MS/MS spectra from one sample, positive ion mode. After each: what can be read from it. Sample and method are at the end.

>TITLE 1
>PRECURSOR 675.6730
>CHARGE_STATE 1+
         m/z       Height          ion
      81.070           17      C6H9+
      83.085           26     C6H11+
      85.101            6     C6H13+
      93.069            7      C7H9+
      95.085           18     C7H11+
      97.064            6     C6H9O+
      97.101           26     C7H13+
     100.075            7   C5H10NO+
     107.085            7     C8H11+
     109.101           14     C8H13+
     111.080            7    C7H11O+
     111.116           15     C8H15+
     114.091            9   C6H12NO+
     121.101           13     C9H13+
     123.116            8     C9H15+
     125.096            5    C8H13O+
     125.132            5     C9H17+
     128.106            6   C7H14NO+
     135.116           17    C10H15+
     149.132           12    C11H17+
     163.147            6    C12H19+
     303.303           20    C22H39+
     321.314           32   C22H41O+
     338.340          100  C22H44NO+
-> The ion is C44H87N2O2+. Likely class: Fatty Acyls. Confidence 0.99. Retention 12.5 min.

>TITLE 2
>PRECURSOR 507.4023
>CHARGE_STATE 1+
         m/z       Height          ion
     111.044            4    C6H7O2+
     153.054           11    C8H9O3+
     181.049            8    C9H9O4+
     191.106            8  C12H15O2+
     209.116          100  C12H17O3+
     237.111           77  C13H17O4+
     293.173           10  C17H25O4+
     451.340            5 C27H47O5+ (C4H8 lost)
-> Ion C31H55O5+, likely [M+H]+ of C31H54O5; structure open. Confidence 0.97. Retention 13.0 min.

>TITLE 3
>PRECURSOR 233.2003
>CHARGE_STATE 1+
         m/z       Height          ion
     124.075            2
     148.111            9 C10H14N+ (C5H11N lost)
     174.127           11 C12H16N+ (C3H9N lost)
     175.122            1 C11H15N2+ (C4H10 lost)
     191.154            1 C12H19N2+ (C3H6 lost)
     203.153            1 C13H19N2+ (C2H6 lost)
     233.200          100 C15H25N2+ (precursor)
-> Ion C15H25N2+, likely [M+H]+ of C15H24N2; structure open. Confidence 0.72. Retention 13.3 min.

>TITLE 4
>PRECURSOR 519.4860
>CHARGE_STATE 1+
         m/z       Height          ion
     182.153           22  C11H20NO+
     199.180            7 C11H23N2O+
     210.184          100  C13H24NO+
     227.211           18 C13H27N2O+
     502.461            6 C33H60NO2+ (NH3 lost)
     519.486            5 C33H63N2O2+ (precursor)
-> The ion is C33H63N2O2+. Confidence 0.97. Retention 12.8 min.

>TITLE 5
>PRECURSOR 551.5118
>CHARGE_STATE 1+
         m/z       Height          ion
      81.070            7      C6H9+
      93.069            5      C7H9+
     107.085           49     C8H11+
     123.116          100     C9H15+
     133.100            7    C10H13+
     151.111           17   C10H15O+
     169.121           14  C10H17O2+
     338.340            6  C22H44NO+
-> Best formula C34H66N2O3 as [M+H]+; not identified further. Retention 12.5 min.

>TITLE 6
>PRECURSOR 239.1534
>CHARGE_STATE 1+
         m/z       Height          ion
      89.059            1
      90.976            1
     130.159            1
     157.169           11
     209.106            1 C14H13N2+ (C2H6 lost)
     210.114            2 C14H14N2+•
     211.122            2 C14H15N2+ (C2H4 lost)
     223.123            1
     224.130           11 C15H16N2+•
     237.102            1
     239.154          100 C16H19N2+ (precursor)
-> The ion is C16H19N2+. Confidence 0.98. Retention 13.3 min.

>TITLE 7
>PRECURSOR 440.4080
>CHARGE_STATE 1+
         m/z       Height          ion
      81.070           20      C6H9+
      83.085           24     C6H11+
      93.070            8      C7H9+
      95.085           42     C7H11+
      97.064            7     C6H9O+
      97.101           17     C7H13+
     105.070            6      C8H9+
     107.085            7     C8H11+
     109.101           25     C8H13+
     111.080           10    C7H11O+
     119.085            9     C9H11+
     121.101            6     C9H13+
     133.101           12    C10H13+
     137.095            5    C9H13O+
     147.116            9    C11H15+
     151.147            7    C11H19+
     163.148           14    C12H19+
     175.147           55    C13H19+
     180.174           21   C12H22N+
     181.158            6   C12H21O+
     193.158           36   C13H21O+
     198.184            5  C12H24NO+
     200.163            7 C11H22NO2+
     208.169            6  C13H22NO+
     211.168           18  C13H23O2+
     226.179          100 C13H24NO2+
     228.195           79 C13H26NO2+
     245.173            9
-> Formula C27H53NO3 ([M+H]+), rings plus double bonds: 2. No structure assigned. Retention 13.0 min.

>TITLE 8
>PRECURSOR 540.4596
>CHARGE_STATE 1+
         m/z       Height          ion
      81.070           14      C6H9+
      83.085           15     C6H11+
      93.070            5      C7H9+
      95.085           30     C7H11+
      97.064            4     C6H9O+
      97.101           14     C7H13+
     109.101           23     C8H13+
     111.080            5    C7H11O+
     111.116            4     C8H15+
     119.085            8     C9H11+
     133.100           12    C10H13+
     135.116            5    C10H15+
     137.096            4    C9H13O+
     147.116            7    C11H15+
     149.132            5    C11H17+
     151.147            7    C11H19+
     175.147           49    C13H19+
     193.158           35   C13H21O+
     210.184            7  C13H24NO+
     211.168           18  C13H23O2+
     228.195          100 C13H26NO2+
     229.179            6  C13H25O3+
     245.225            4    C18H29+
     313.272            7  C19H37O3+
-> Ion formula probably C32H62NO5+. Confidence 0.76. Retention 12.7 min.

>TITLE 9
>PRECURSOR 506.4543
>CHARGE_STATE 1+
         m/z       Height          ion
      81.070            8      C6H9+
      93.070            8      C7H9+
     107.085           59     C8H11+
     109.101            5     C8H13+
     123.116          100     C9H15+
     133.100            8    C10H13+
     151.111           16   C10H15O+
     169.122            9  C10H17O2+
     338.340            6  C22H44NO+
-> The ion is C32H60NO3+. Confidence 0.96. Retention 12.5 min.

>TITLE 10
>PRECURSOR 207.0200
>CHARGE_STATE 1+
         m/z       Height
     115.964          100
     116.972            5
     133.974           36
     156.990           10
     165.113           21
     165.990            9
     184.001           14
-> Unknown. Retention 12.7 min.

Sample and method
Instrument: Q Exactive
Run type: blank
Method: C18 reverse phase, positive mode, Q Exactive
Project: Soil DOM
Tags: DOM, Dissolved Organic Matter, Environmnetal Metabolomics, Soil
